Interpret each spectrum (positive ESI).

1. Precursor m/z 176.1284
s, over 30% at m/z 176.1284 [C8H18NO3+ (precursor)], 60.0813 [C3H10N+], 85.0286 [C4H5O2+].
m, 5 to 30% at m/z 117.0548 [C5H9O3+].
w, up to 5% at m/z 71.0495 [C4H7O+], 75.0444 [C3H7O2+], 57.0341, 130.0865, 98.0601, 118.0582.
What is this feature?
Composition C8H18NO3+; not identified further. RT = 20 s

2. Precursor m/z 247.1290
s, over 30% at m/z 247.1290 [C10H19N2O5+ (precursor)].
m, 5 to 30% at m/z 201.1237 [C9H17N2O3+], 200.0920 [C9H14NO4+].
w, up to 5% at m/z 86.0966 [C5H12N+], 100.0758 [C5H10NO+], 152.0708 [C8H10NO2+], 72.0811 [C4H10N+], 118.0864 [C5H12NO2+], 210.0764, 154.0861 [C8H12NO2+], 84.0445 [C4H6NO+], 60.0813 [C3H10N+], 182.0816 [C9H12NO3+], 146.0812 [C6H12NO3+], 58.0655 [C3H8N+], 219.0355, 84.0810 [C5H10N+], 201.0972, 198.0760 [C9H12NO4+], 129.1024 [C6H13N2O+], 136.0758 [C8H10NO+], 202.1274, 172.0605, 122.0602, 144.0656, 168.0658, 98.0602, 228.0869, 147.1130, 140.0708, 153.0743, 129.0660, 116.0705, 170.0455, 85.0285, 164.0716.
Identity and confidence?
Composition C10H19N2O5+; not identified further. Likely class: Carboxylic acids and derivatives. RT = 21 s

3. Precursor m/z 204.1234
s, over 30% at m/z 85.0286 [C4H5O2+], 158.1179 [C8H16NO2+], 204.1216 [C9H18NO4+ (precursor)].
m, 5 to 30% at m/z 112.1122 [C7H14N+], 60.0813 [C3H10N+], 145.0498 [C6H9O4+], 84.0810 [C5H10N+], 86.0966 [C5H12N+], 74.0604 [C3H8NO+], 129.1025, 130.0865 [C6H12NO2+].
w, up to 5% at m/z 104.0707 [C4H10NO2+], 116.0707, 147.1131, 144.1022, 56.0500, 159.1220, 102.0551, 86.0320, 60.0449.
What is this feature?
Composition C9H18NO4+; not identified further. RT = 21 s

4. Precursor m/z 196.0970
s, over 30% at m/z 196.0972 [C10H14NO3+ (precursor)].
m, 5 to 30% at m/z 136.0759 [C8H10NO+], 86.0966, 84.0810 [C5H10N+], 122.0966 [C8H12N+], 84.0446 [C4H6NO+], 120.0810 [C8H10N+], 137.0839 [C8H11NO+•], 129.1024, 130.0865 [C6H12NO2+], 74.0604 [C3H8NO+], 80.9481.
w, up to 5% at m/z 175.1192, 147.1131, 152.1073 [C9H14NO+], 70.0655 [C4H8N+], 56.0501 [C3H6N+], 164.0708 [C9H10NO2+], 151.0995 [C9H13NO+•], 72.0811 [C4H10N+], 121.0892, 87.1000, 69.0703 [C5H9+], 85.0842, 58.0656 [C3H8N+], 136.1121, 167.0579, 131.0704 [C6H11O3+], 150.0919 [C9H12NO+], 158.0927, 60.0560, 154.0354, 102.0549 [C4H8NO2+], 112.0870, 85.0480, 116.0710 [C5H10NO2+].
Best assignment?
Composition C10H14NO3+; not identified further. RT = 22 s

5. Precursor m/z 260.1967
s, over 30% at m/z 84.0810 [C5H10N+], 86.0966 [C5H12N+], 129.1024 [C6H13N2O+], 147.1130 [C6H15N2O2+], 260.1967 [C12H26N3O3+ (precursor)], 130.0865 [C6H12NO2+].
m, 5 to 30% at m/z 72.0812 [C4H10N+], 147.0766 [C5H11N2O3+], 143.1181 [C7H15N2O+], 130.0501 [C5H8NO3+], 243.1703 [C12H23N2O3+], 171.1131 [C8H15N2O2+], 84.0446 [C4H6NO+], 101.1075 [C5H13N2+], 148.0607, 70.0655 [C4H8N+].
w, up to 5% at m/z 88.0395 [C3H6NO2+], 242.1865 [C12H24N3O2+], 74.0604, 116.0707, 175.1193, 161.0924, 157.1338, 85.0842, 69.0702, 87.0999, 102.0551, 60.0449, 56.0500, 215.1395, 144.1027, 160.0347, 185.1288, 175.0454.
Annotation?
Likely formula C12H25N3O3 ([M+H]+, ion C12H26N3O3+). Likely class: Carboxylic acids and derivatives. RT = 22 s.
Possible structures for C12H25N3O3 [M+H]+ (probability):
  isoleucyl-lysine, CCC(C)C(N)C(=O)NC(CCCCN)C(=O)O: 0.17
  leucyllysine, CC(C)CC(N)C(=O)NC(CCCCN)C(=O)O: 0.10
  H-Lys-Leu-OH, CC(C)CC(NC(=O)C(N)CCCCN)C(=O)O: 0.04
  Lysyl-Isoleucine, CCC(C)C(NC(=O)C(N)CCCCN)C(=O)O: 0.04
  other: 0.65

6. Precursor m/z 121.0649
s, over 30% at m/z 121.0650 [C8H9O+ (precursor)], 93.0700 [C7H9+], 103.0544 [C8H7+].
m, 5 to 30% at m/z 91.0544 [C7H7+], 95.0493 [C6H7O+].
w, up to 5% at m/z 105.0449, 110.0182, 70.0655, 94.0733, 77.0388, 104.0576, 92.0578, 74.0603, 119.0236, 56.0500.
Identity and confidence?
Composition C8H9O+; not identified further. RT = 24 s

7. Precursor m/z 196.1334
s, over 30% at m/z 196.1335 [C11H18NO2+ (precursor)].
m, 5 to 30% at m/z 84.0810 [C5H10N+], 120.0810 [C8H10N+], 86.0966 [C5H12N+], 129.1024, 130.0865 [C6H12NO2+], 147.1130, 80.9481, 72.0811 [C4H10N+], 56.0500 [C3H6N+].
w, up to 5% at m/z 74.0604 [C3H8NO+], 70.0655 [C4H8N+], 89.0599, 191.0401, 104.0529, 84.0446 [C4H6NO+], 96.0445 [C5H6NO+], 123.0441 [C7H7O2+], 69.0702 [C5H9+], 61.0111, 173.0301, 150.0916 [C9H12NO+], 136.0759 [C8H10NO+], 136.1122 [C9H14N+], 60.0449 [C2H6NO+], 122.0970 [C8H12N+], 110.0714, 55.0548 [C4H7+], 150.1278 [C10H16N+], 58.0656 [C3H8N+], 130.1065, 141.1020, 85.0843, 128.0708 [C6H10NO2+], 172.9429, 87.1000.
Annotation?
Composition C11H18NO2+; not identified further. RT = 26 s

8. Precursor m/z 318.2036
s, over 30% at m/z 86.0966 [C5H12N+], 72.0811 [C4H10N+], 185.1651 [C10H21N2O+].
m, 5 to 30% at m/z 213.1600 [C11H21N2O2+], 143.1181 [C7H15N2O+], 157.1338 [C8H17N2O+], 171.1494 [C9H19N2O+], 115.0755 [C6H11O2+], 173.0923 [C7H13N2O3+], 148.0607 [C5H10NO4+], 118.0864 [C5H12NO2+], 102.0551 [C4H8NO2+].
w, up to 5% at m/z 201.1237 [C9H17N2O3+], 84.0810 [C5H10N+], 219.1344 [C9H19N2O4+], 84.0446 [C4H6NO+], 97.0649 [C6H9O+], 69.0702, 197.1288, 129.1024, 155.0817, 87.0998, 201.0871, 70.0655, 85.0286, 199.1445, 171.1132, 186.1687, 130.0500, 185.1308, 55.0548, 183.1130.
Best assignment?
Likely formula C14H27N3O5 ([M+H]+, ion C14H28N3O5+). Likely class: Polypeptides. RT = 30 s.
Possible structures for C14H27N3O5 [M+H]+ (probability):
  Val-Ile-Ser, CCC(C)C(NC(=O)C(N)C(C)C)C(=O)NC(CO)C(=O)O: 0.13
  Val-Leu-Ser, CC(C)CC(NC(=O)C(N)C(C)C)C(=O)NC(CO)C(=O)O: 0.06
  Ile-Val-Ser, CCC(C)C(N)C(=O)NC(C(=O)NC(CO)C(=O)O)C(C)C: 0.06
  Leu-Val-Ser, CC(C)CC(N)C(=O)NC(C(=O)NC(CO)C(=O)O)C(C)C: 0.03
  other: 0.72

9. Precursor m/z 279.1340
s, over 30% at m/z 116.0708 [C5H10NO2+], 136.0759 [C8H10NO+ tyrosine immonium].
m, 5 to 30% at m/z 70.0655 [C4H8N+ pyrrolinium (proline/pyrrolidine immonium)], 279.1339 [C14H19N2O4+ (precursor)], 86.0966 [C5H12N+], 119.0493 [C8H7O+], 72.0811 [C4H10N+].
w, up to 5% at m/z 84.0810 [C5H10N+], 129.1024, 114.0552 [C5H8NO2+], 91.0544 [C7H7+ benzyl/tropylium], 137.0795, 147.0442 [C9H7O2+], 117.0741, 120.0809 [C8H10N+ phenylalanine immonium], 180.0690, 262.1077 [C14H16NO4+].
Annotation?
[M+H]+, C14H18N2O4, NC(Cc1ccc(O)cc1)C(=O)N1CCCC1C(=O)O, tyrosyl-proline [level 2]. Compound class: Carboxylic acids and derivatives. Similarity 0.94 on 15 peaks. RT = 30 s

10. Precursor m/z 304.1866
s, over 30% at m/z 86.0966 [C5H12N+], 157.1338 [C8H17N2O+].
m, 5 to 30% at m/z 187.1443 [C9H19N2O2+], 185.1287 [C9H17N2O2+], 173.0923 [C7H13N2O3+], 191.1028 [C7H15N2O4+], 120.0657 [C4H10NO3+], 74.0604 [C3H8NO+], 72.0811 [C4H10N+], 143.1181 [C7H15N2O+], 70.0655 [C4H8N+], 215.1394 [C10H19N2O3+], 201.1237 [C9H17N2O3+], 84.0810 [C5H10N+], 129.1024 [C6H13N2O+], 286.1761 [C13H24N3O4+].
w, up to 5% at m/z 142.1228, 102.0915, 130.0501, 87.0998, 84.0446, 101.0710, 120.0803, 69.0703, 183.1132, 110.0715, 116.0708, 56.0500, 102.0550.
Annotation?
Likely formula C13H25N3O5 ([M+H]+, ion C13H26N3O5+). Likely class: Polypeptides. RT = 31 s.
Possible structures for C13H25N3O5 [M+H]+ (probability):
  Ile-Ala-Thr, CCC(C)C(N)C(=O)NC(C)C(=O)NC(C(=O)O)C(C)O: 0.24
  Leu-Ala-Thr, CC(C)CC(N)C(=O)NC(C)C(=O)NC(C(=O)O)C(C)O: 0.06
  other: 0.70

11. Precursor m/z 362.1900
s, over 30% at m/z 86.0966 [C5H12N+], 215.1394 [C10H19N2O3+], 187.1443 [C9H19N2O2+], 120.0657 [C4H10NO3+].
m, 5 to 30% at m/z 197.1288 [C10H17N2O2+], 74.0603 [C3H8NO+], 102.0551 [C4H8NO2+], 166.0865 [C9H12NO2+], 72.0811 [C4H10N+], 129.1024 [C6H13N2O+], 84.0446 [C4H6NO+], 148.0606 [C5H10NO4+], 70.0655 [C4H8N+], 84.0810 [C5H10N+], 201.1235 [C9H17N2O3+], 104.1071 [C5H14NO+], 249.1083 [C9H17N2O6+], 196.1447 [C10H18N3O+], 142.1229 [C8H16NO+], 326.1707 [C15H24N3O5+], 129.0660 [C5H9N2O2+], 130.0500 [C5H8NO3+], 243.1334 [C11H19N2O4+], 101.0710 [C4H9N2O+], 225.1235 [C11H17N2O3+], 87.0999, 140.0685, 231.0977 [C9H15N2O5+], 60.0448 [C2H6NO+], 56.0500 [C3H6N+].
w, up to 5% at m/z 110.0715 [C5H8N3+], 131.1180 [C6H15N2O+], 152.1071 [C9H14NO+], 213.0873 [C9H13N2O4+], 199.0696, 247.1109.
Identity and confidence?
Likely formula C15H27N3O7 ([M+H]+, ion C15H28N3O7+). Likely class: Polypeptides. RT = 31 s.
Possible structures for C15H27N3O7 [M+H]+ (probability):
  Leu-Thr-Glu, CC(C)CC(N)C(=O)NC(C(=O)NC(CCC(=O)O)C(=O)O)C(C)O: 0.12
  Ile-Thr-Glu, CCC(C)C(N)C(=O)NC(C(=O)NC(CCC(=O)O)C(=O)O)C(C)O: 0.09
  other: 0.79

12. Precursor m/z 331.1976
s, over 30% at m/z 86.0966 [C5H12N+].
m, 5 to 30% at m/z 197.1288 [C10H17N2O2+], 196.1447 [C10H18N3O+], 90.0551 [C3H8NO2+], 157.1338 [C8H17N2O+], 129.1024 [C6H13N2O+], 72.0811 [C4H10N+], 84.0446 [C4H6NO+], 84.0810 [C5H10N+], 242.1503 [C11H20N3O3+], 313.1868 [C14H25N4O4+], 201.0872 [C8H13N2O4+], 131.1181 [C6H15N2O+], 200.1032 [C8H14N3O3+], 225.1237 [C11H17N2O3+], 214.1552 [C10H20N3O2+], 129.0660 [C5H9N2O2+], 83.0606 [C4H7N2+], 70.0655 [C4H8N+], 224.1397 [C11H18N3O2+], 136.0621, 120.0810 [C8H10N+].
w, up to 5% at m/z 185.1287 [C9H17N2O2+], 148.0606 [C5H10NO4+], 218.1141 [C8H16N3O4+], 215.1396 [C10H19N2O3+], 101.0711 [C4H9N2O+], 102.0551 [C4H8NO2+], 166.0866 [C9H12NO2+], 69.0702, 147.1130, 60.0449, 74.0604, 87.0999, 169.1340, 140.0685.
Best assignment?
Likely formula C14H26N4O5 ([M+H]+, ion C14H27N4O5+). RT = 32 s.
Possible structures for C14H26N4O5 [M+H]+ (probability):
  Gln-Leu-Ala, CC(C)CC(NC(=O)C(N)CCC(N)=O)C(=O)NC(C)C(=O)O: 0.12
  Gln-Ile-Ala, CCC(C)C(NC(=O)C(N)CCC(N)=O)C(=O)NC(C)C(=O)O: 0.05
  other: 0.83

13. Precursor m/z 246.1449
s, over 30% at m/z 86.0966 [C5H12N+], 143.1181 [C7H15N2O+], 116.0707 [C5H10NO2+], 104.0530, 84.0810 [C5H10N+], 70.0655 [C4H8N+].
m, 5 to 30% at m/z 56.0500 [C3H6N+], 129.1024 [C6H13N2O+], 72.0811 [C4H10N+], 84.0446 [C4H6NO+], 171.1130 [C8H15N2O2+], 147.1130 [C6H15N2O2+], 130.0864 [C6H12NO2+], 166.0864 [C9H12NO2+], 120.0810 [C8H10N+], 201.1237 [C9H17N2O3+], 199.1079 [C9H15N2O3+], 132.1021 [C6H14NO2+], 61.0111, 212.0919, 141.1025 [C7H13N2O+], 87.0555 [C3H7N2O+], 74.0604 [C3H8NO+], 187.1084 [C8H15N2O3+], 60.0449 [C2H6NO+], 69.0703 [C5H9+], 87.0999.
w, up to 5% at m/z 136.0757 [C8H10NO+], 128.0705 [C6H10NO2+], 175.1192, 102.0552 [C4H8NO2+], 169.0672, 110.0714 [C5H8N3+], 144.1218, 70.0291, 112.0872.
What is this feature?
Likely formula C10H19N3O4 ([M+H]+, ion C10H20N3O4+). Likely class: Carboxylic acids and derivatives. RT = 33 s.
Possible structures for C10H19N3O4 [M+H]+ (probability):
  Gly-Leu-Gly, CC(C)CC(NC(=O)CN)C(=O)NCC(=O)O: 0.10
  Gly-Ile-Gly, CCC(C)C(NC(=O)CN)C(=O)NCC(=O)O: 0.06
  other: 0.84

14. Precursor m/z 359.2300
s, over 30% at m/z 86.0966 [C5H12N+], 72.0811 [C4H10N+], 147.0766 [C5H11N2O3+].
m, 5 to 30% at m/z 185.1651 [C10H21N2O+], 129.1024 [C6H13N2O+], 70.0655 [C4H8N+], 84.0810 [C5H10N+], 130.0500 [C5H8NO3+], 199.1807 [C11H23N2O+], 171.1495 [C9H19N2O+], 84.0446 [C4H6NO+], 213.1600 [C11H21N2O2+], 147.1129 [C6H15N2O2+], 183.1494 [C10H19N2O+], 133.0608 [C4H9N2O3+], 140.0684, 130.0866 [C6H12NO2+], 199.1440 [C10H19N2O2+], 110.0714 [C5H8N3+], 87.0555 [C3H7N2O+], 227.1756 [C12H23N2O2+], 260.1614 [C11H22N3O4+], 116.0707 [C5H10NO2+].
w, up to 5% at m/z 161.0924 [C6H13N2O3+], 102.0551 [C4H8NO2+], 60.0449, 101.0711, 74.0603, 175.1198, 88.0394, 87.0998, 148.0608, 102.0915, 56.0499, 211.1439, 69.0702.
Best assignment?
Likely formula C16H30N4O5 ([M+H]+, ion C16H31N4O5+). Likely class: Polypeptides. RT = 33 s

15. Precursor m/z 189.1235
s, over 30% at m/z 86.0966 [C5H12N+], 132.1021 [C6H14NO2+], 143.1181 [C7H15N2O+].
m, 5 to 30% at m/z 84.0809 [C5H10N+].
w, up to 5% at m/z 72.0811 [C4H10N+], 58.0656, 70.0654, 129.1025, 87.1000, 103.0768, 101.0599.
Annotation?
Likely formula C8H16N2O3 ([M+H]+, ion C8H17N2O3+). Likely class: Carboxylic acids and derivatives. RT = 38 s.
Possible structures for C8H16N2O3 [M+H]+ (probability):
  Gly-Ile, CCC(C)C(NC(=O)CN)C(=O)O: 0.15
  Gly-Leu, CC(C)CC(NC(=O)CN)C(=O)O: 0.12
  other: 0.73

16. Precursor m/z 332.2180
s, over 30% at m/z 86.0966 [C5H12N+], 185.1651 [C10H21N2O+], 72.0811 [C4H10N+].
m, 5 to 30% at m/z 213.1601 [C11H21N2O2+], 84.0810 [C5H10N+], 129.1024 [C6H13N2O+], 201.1236 [C9H17N2O3+].
w, up to 5% at m/z 219.1345 [C9H19N2O4+], 215.1395 [C10H19N2O3+], 87.0999, 120.0657, 70.0655, 201.0873, 199.1808, 186.1689, 243.1337, 84.0446, 314.2074, 69.0702, 136.0619.
What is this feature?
Likely formula C15H29N3O5 ([M+H]+, ion C15H30N3O5+). RT = 39 s.
Possible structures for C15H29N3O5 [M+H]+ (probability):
  Leu-Val-Thr, CC(C)CC(N)C(=O)NC(C(=O)NC(C(=O)O)C(C)O)C(C)C: 0.09
  Ile-Val-Thr, CCC(C)C(N)C(=O)NC(C(=O)NC(C(=O)O)C(C)O)C(C)C: 0.03
  other: 0.88

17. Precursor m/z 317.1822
s, over 30% at m/z 86.0966 [C5H12N+], 158.0928 [C6H12N3O2+], 116.0708 [C5H10NO2+], 201.1238 [C9H17N2O3+], 186.0876 [C7H12N3O3+], 141.0661 [C6H9N2O2+], 72.0812 [C4H10N+], 84.0811 [C5H10N+], 129.1025 [C6H13N2O+].
m, 5 to 30% at m/z 173.1288 [C8H17N2O2+], 70.0655 [C4H8N+], 132.1022 [C6H14NO2+], 122.0966 [C8H12N+], 84.0446 [C4H6NO+], 105.0702 [C8H9+], 124.0396 [C6H6NO2+], 88.0395 [C3H6NO2+], 87.0554 [C3H7N2O+], 169.0614 [C7H9N2O3+], 113.0711 [C5H9N2O+], 237.1231 [C12H17N2O3+], 74.0604 [C3H8NO+], 159.0769 [C6H11N2O3+], 254.1500 [C12H20N3O3+], 120.0810 [C8H10N+], 203.1392 [C9H19N2O3+], 283.1298, 130.0866 [C6H12NO2+], 147.1131 [C6H15N2O2+], 99.0555 [C4H7N2O+], 203.1028 [C8H15N2O4+], 102.0550 [C4H8NO2+], 143.1184 [C7H15N2O+], 60.0449 [C2H6NO+], 129.0663 [C5H9N2O2+], 229.1189 [C10H17N2O4+].
What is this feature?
Likely formula C13H24N4O5 ([M+H]+, ion C13H25N4O5+). RT = 42 s

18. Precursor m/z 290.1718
s, over 30% at m/z 131.0817, 159.0768 [C6H11N2O3+], 86.0966 [C5H12N+], 132.1021 [C6H14NO2+].
m, 5 to 30% at m/z 60.0449 [C2H6NO+], 72.0811 [C4H10N+], 86.0602 [C4H8NO+], 113.0711 [C5H9N2O+], 74.0604 [C3H8NO+], 84.0810 [C5H10N+], 87.0555 [C3H7N2O+], 120.0810 [C8H10N+], 85.0287 [C4H5O2+], 70.0655 [C4H8N+], 129.1024 [C6H13N2O+], 219.1340 [C9H19N2O4+], 203.1396 [C9H19N2O3+], 129.0549 [C6H9O3+], 84.0446 [C4H6NO+], 272.1600 [C12H22N3O4+].
w, up to 5% at m/z 127.0325, 141.0658, 110.0715, 96.0444, 69.0451, 173.1282, 83.0604, 233.1512, 147.1129, 105.0700, 130.0865, 87.1000, 175.1192, 136.0760, 102.0551, 159.1134.
What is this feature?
Likely formula C12H23N3O5 ([M+H]+, ion C12H24N3O5+). Likely class: Carboxylic acids and derivatives. RT = 43 s.
Possible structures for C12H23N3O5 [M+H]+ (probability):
  Gly-Thr-Leu, CC(C)CC(NC(=O)C(NC(=O)CN)C(C)O)C(=O)O: 0.15
  Gly-Thr-Ile, CCC(C)C(NC(=O)C(NC(=O)CN)C(C)O)C(=O)O: 0.03
  other: 0.82

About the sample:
Source given for the study: environmental samples
MS platform: Q Exactive
Study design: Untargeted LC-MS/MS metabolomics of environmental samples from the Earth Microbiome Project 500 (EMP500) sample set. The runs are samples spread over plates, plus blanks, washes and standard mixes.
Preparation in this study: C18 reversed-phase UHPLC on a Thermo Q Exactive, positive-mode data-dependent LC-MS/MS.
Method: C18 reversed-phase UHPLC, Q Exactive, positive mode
Dataset: EMP 500 Metabolomics
Repository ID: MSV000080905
